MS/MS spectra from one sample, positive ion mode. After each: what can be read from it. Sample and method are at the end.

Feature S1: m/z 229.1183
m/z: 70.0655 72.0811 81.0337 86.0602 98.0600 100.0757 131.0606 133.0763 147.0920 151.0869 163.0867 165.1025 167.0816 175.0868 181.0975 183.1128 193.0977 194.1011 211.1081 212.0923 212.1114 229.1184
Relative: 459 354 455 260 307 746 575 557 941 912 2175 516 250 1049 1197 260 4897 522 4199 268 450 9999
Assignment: Likely formula C10H16N2O4 ([M+H]+, ion C10H17N2O4+). Class: Diazines. tR 0.4 min.
Fragment ions: 70.0655 C4H8N+; 72.0811 C4H10N+; 81.0337 C5H5O+; 86.0602 C4H8NO+; 98.0600 C5H8NO+; 100.0757 C5H10NO+; 131.0606 C8H7N2+ (C2H10O4 lost); 133.0763 C8H9N2+ (C2H8O4 lost); 147.0920 C9H11N2+ (CH6O4 lost); 151.0869 C8H11N2O+ (C2H6O3 lost); 163.0867 C9H11N2O+ (CH6O3 lost); 165.1025 C9H13N2O+ (CH2O2 + H2O lost); 167.0816 C8H11N2O2+ (C2H6O2 lost); 175.0868 C10H11N2O+ (3 H2O lost); 181.0975 C9H13N2O2+ (CH4O2 lost); 183.1128 C9H15N2O2+ (CH2O2 lost); 193.0977 C10H13N2O2+ (2 H2O lost); 211.1081 C10H15N2O3+ (H2O lost); 212.0923 C10H14NO4+ (NH3 lost); 229.1184 precursor

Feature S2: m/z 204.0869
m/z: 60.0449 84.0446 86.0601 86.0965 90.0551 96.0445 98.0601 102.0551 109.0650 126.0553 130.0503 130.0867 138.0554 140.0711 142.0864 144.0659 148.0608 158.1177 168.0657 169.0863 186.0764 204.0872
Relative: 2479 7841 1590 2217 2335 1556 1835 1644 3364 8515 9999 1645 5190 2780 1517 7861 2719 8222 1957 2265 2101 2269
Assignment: The ion is C8H14NO5+. Class: Carboxylic acids and derivatives. tR 0.4 min.
Fragment ions: 60.0449 C2H6NO+; 84.0446 C4H6NO+; 86.0601 C4H8NO+; 86.0965 C5H12N+; 90.0551 C3H8NO2+; 96.0445 C5H6NO+; 98.0601 C5H8NO+; 102.0551 C4H8NO2+; 109.0650 C7H9O+ (CH5NO4 lost); 126.0553 C6H8NO2+ (C2H6O3 lost); 130.0503 C5H8NO3+ (C3H6O2 lost); 130.0867 C6H12NO2+ (C2H2O3 lost); 138.0554 C7H8NO2+ (CH6O3 lost); 140.0711 C7H10NO2+ (CH2O2 + H2O lost); 142.0864 C7H12NO2+ (CH2O3 lost); 144.0659 C6H10NO3+ (C2H4O2 lost); 148.0608 C5H10NO4+ (C3H4O lost); 168.0657 C8H10NO3+ (2 H2O lost); 186.0764 C8H12NO4+ (H2O lost); 204.0872 precursor

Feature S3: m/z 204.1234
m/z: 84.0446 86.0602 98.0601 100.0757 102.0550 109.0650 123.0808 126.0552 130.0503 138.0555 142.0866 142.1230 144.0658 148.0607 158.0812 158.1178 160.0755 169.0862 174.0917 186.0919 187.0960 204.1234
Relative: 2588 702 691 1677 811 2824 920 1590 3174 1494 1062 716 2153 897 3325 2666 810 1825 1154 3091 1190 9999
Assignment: The ion is C9H18NO4+. Class: Carboxylic acids and derivatives. tR 0.5 min.
Fragment ions: 84.0446 C4H6NO+; 86.0602 C4H8NO+; 98.0601 C5H8NO+; 100.0757 C5H10NO+; 102.0550 C4H8NO2+; 109.0650 C7H9O+ (C2H9NO3 lost); 123.0808 C8H11O+ (CH7NO3 lost); 126.0552 C6H8NO2+ (C3H10O2 lost); 130.0503 C5H8NO3+ (C4H10O lost); 138.0555 C7H8NO2+ (C2H10O2 lost); 142.0866 C7H12NO2+ (C2H6O2 lost); 142.1230 C8H16NO+ (CH2O3 lost); 144.0658 C6H10NO3+ (C3H8O lost); 148.0607 C5H10NO4+ (C4H8 lost); 158.0812 C7H12NO3+ (C2H6O lost); 158.1178 C8H16NO2+ (CH2O2 lost); 169.0862 C9H13O3+ (H2O + NH3 lost); 204.1234 precursor

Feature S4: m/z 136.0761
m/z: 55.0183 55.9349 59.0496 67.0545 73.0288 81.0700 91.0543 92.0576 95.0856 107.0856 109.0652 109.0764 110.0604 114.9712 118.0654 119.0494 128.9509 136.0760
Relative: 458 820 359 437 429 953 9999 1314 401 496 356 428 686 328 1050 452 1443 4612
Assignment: The ion is C8H10NO+. tR 0.5 min.
Fragment ions: 55.0183 C3H3O+ (C5H7N lost); 67.0545 C5H7+ (C3H3NO lost); 81.0700 C6H9+ (C2HNO lost); 91.0543 C7H7+ (CH3NO lost); 110.0604 C6H8NO+ (C2H2 lost); 118.0654 C8H8N+ (H2O lost); 119.0494 C8H7O+ (NH3 lost); 136.0760 precursor

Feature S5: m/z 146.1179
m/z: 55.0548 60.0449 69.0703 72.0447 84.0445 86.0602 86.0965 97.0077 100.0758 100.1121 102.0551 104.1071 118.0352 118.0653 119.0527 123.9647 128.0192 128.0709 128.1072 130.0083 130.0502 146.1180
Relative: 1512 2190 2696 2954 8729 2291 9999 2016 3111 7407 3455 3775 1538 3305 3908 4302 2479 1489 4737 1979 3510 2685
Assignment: The ion is C7H16NO2+. tR 0.6 min.
Fragment ions: 55.0548 C4H7+ (C3H9NO2 lost); 60.0449 C2H6NO+ (C5H10O lost); 69.0703 C5H9+ (C2H7NO2 lost); 72.0447 C3H6NO+ (C4H10O lost); 84.0445 C4H6NO+ (C3H10O lost); 86.0602 C4H8NO+ (C3H8O lost); 86.0965 C5H12N+ (C2H4O2 lost); 100.0758 C5H10NO+ (C2H6O lost); 100.1121 C6H14N+ (CH2O2 lost); 102.0551 C4H8NO2+ (C3H8 lost); 104.1071 C5H14NO+ (C2H2O lost); 128.1072 C7H14NO+ (H2O lost); 146.1180 precursor

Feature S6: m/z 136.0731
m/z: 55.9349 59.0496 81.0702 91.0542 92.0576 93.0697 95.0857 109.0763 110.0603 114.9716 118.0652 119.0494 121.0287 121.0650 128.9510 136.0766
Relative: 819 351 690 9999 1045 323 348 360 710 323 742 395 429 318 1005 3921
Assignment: The ion is C8H10NO+. tR 1.0 min.
Fragment ions: 81.0702 C6H9+ (C2HNO lost); 91.0542 C7H7+ (CH3NO lost); 110.0603 C6H8NO+ (C2H2 lost); 118.0652 C8H8N+ (H2O lost); 136.0766 precursor

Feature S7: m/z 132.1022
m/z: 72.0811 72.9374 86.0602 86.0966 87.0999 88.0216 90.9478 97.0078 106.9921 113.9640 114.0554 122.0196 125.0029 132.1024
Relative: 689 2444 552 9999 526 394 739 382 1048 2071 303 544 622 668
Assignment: Likely formula C6H13NO2 ([M+H]+, ion C6H14NO2+). Class: Carboxylic acids and derivatives. tR 1.1 min.
Ranked candidates for C6H13NO2 [M+H]+: Leucine, CC(C)CC(N)C(=O)O, p=29%; Isoleucine, CCC(C)C(N)C(=O)O, p=12%; Norleucine, CCCCC(N)C(=O)O, p=5%; other, p=54%
Fragment ions: 72.0811 C4H10N+ (C2H4O2 lost); 86.0602 C4H8NO+ (C2H6O lost); 86.0966 C5H12N+ (CH2O2 lost); 132.1024 precursor

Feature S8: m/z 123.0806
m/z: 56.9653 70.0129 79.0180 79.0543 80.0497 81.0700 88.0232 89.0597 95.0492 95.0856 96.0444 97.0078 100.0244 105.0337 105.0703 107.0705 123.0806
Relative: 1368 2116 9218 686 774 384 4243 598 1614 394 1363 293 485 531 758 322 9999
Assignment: Likely formula C8H10O ([M+H]+, ion C8H11O+). tR 1.3 min.
Fragment ions: 79.0180 C5H3O+ (C3H8 lost); 79.0543 C6H7+ (C2H4O lost); 81.0700 C6H9+ (C2H2O lost); 95.0492 C6H7O+ (C2H4 lost); 95.0856 C7H11+ (CO lost); 105.0703 C8H9+ (H2O lost); 123.0806 precursor

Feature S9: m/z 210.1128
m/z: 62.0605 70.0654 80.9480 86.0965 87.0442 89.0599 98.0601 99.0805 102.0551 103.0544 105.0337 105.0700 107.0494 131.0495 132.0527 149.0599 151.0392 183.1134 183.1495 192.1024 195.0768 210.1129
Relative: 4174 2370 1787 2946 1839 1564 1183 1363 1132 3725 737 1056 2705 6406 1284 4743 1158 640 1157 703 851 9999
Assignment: Likely formula C11H15NO3 ([M+H]+, ion C11H16NO3+). tR 1.8 min.
Ranked candidates for C11H15NO3 [M+H]+: 1-hydroxy-N,N-dimethyl-1-oxo-3-phenylpropan-2-amine oxide, C[N+](C)([O-])C(Cc1ccccc1)C(=O)O, p=41%; NCCOC(=O)C(O)Cc1ccccc1 (in silico), p=4%; other, p=55%
Fragment ions: 62.0605 C2H8NO+; 70.0654 C4H8N+; 86.0965 C5H12N+; 87.0442 C4H7O2+; 98.0601 C5H8NO+; 99.0805 C6H11O+; 102.0551 C4H8NO2+; 103.0544 C8H7+; 105.0337 C7H5O+; 105.0700 C8H9+; 107.0494 C7H7O+; 131.0495 C9H7O+ (C2H9NO2 lost); 149.0599 C9H9O2+ (C2H7NO lost); 151.0392 C8H7O3+ (C3H9N lost); 192.1024 C11H14NO2+ (H2O lost); 210.1129 precursor

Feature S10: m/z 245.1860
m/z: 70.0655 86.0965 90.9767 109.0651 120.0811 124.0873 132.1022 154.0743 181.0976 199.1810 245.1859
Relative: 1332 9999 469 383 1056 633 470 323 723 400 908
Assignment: Likely formula C12H24N2O3 ([M+H]+, ion C12H25N2O3+). Class: Carboxylic acids and derivatives. tR 2.0 min.
Ranked candidates for C12H24N2O3 [M+H]+: Leucylleucine, CC(C)CC(N)C(=O)NC(CC(C)C)C(=O)O, p=30%; H-Leu-Ile-OH, CCC(C)C(NC(=O)C(N)CC(C)C)C(=O)O, p=5%; Isoleucylisoleucine, CCC(C)C(N)C(=O)NC(C(=O)O)C(C)CC, p=3%; H-Ile-Leu-OH, CCC(C)C(N)C(=O)NC(CC(C)C)C(=O)O, p=3%; other, p=59%
Fragment ions: 70.0655 C4H8N+; 86.0965 C5H12N+; 120.0811 C8H10N+; 132.1022 C6H14NO2+; 199.1810 C11H23N2O+ (CH2O2 lost); 245.1859 precursor

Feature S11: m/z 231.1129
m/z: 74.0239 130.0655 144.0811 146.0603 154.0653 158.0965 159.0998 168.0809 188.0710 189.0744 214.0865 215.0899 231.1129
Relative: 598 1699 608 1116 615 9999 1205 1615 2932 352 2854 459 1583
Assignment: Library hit: Tetrahydroharman-3-carboxylic acid; C13H14N2O2; [M+H]+; CC1NC(C(=O)O)Cc2c1[nH]c1ccccc21. Class: Harmala alkaloids. tR 2.0 min.
Fragment ions: 74.0239 C2H4NO2+; 130.0655 C9H8N+ indolylmethyl (quinolinium); 144.0811 C10H10N+ (C3H5NO2 lost); 146.0603 C9H8NO+ (C4H7NO lost); 154.0653 C11H8N+ (C2H7NO2 lost); 158.0965 C11H12N+ (C2H3NO2 lost); 168.0809 C12H10N+ (CH5NO2 lost); 188.0710 C11H10NO2+ (C2H5N lost); 214.0865 C13H12NO2+ (NH3 lost); 231.1129 precursor

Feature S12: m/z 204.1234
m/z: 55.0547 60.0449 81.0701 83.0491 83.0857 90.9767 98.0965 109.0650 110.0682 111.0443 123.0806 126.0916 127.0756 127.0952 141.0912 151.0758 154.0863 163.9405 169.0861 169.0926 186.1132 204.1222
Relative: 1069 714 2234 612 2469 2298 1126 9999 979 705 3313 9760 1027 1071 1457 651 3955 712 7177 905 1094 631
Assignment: The ion is C9H18NO4+. tR 2.2 min.
Fragment ions: 55.0547 C4H7+; 60.0449 C2H6NO+; 81.0701 C6H9+; 83.0491 C5H7O+; 83.0857 C6H11+; 98.0965 C6H12N+; 109.0650 C7H9O+ (C2H9NO3 lost); 111.0443 C6H7O2+ (C3H11NO2 lost); 123.0806 C8H11O+ (CH7NO3 lost); 126.0916 C7H12NO+ (C2H6O3 lost); 127.0756 C7H11O2+ (C2H7NO2 lost); 141.0912 C8H13O2+ (CH5NO2 lost); 151.0758 C9H11O2+ (2 H2O + NH3 lost); 154.0863 C8H12NO2+ (CH6O2 lost); 169.0861 C9H13O3+ (H2O + NH3 lost); 186.1132 C9H16NO3+ (H2O lost); 204.1222 precursor

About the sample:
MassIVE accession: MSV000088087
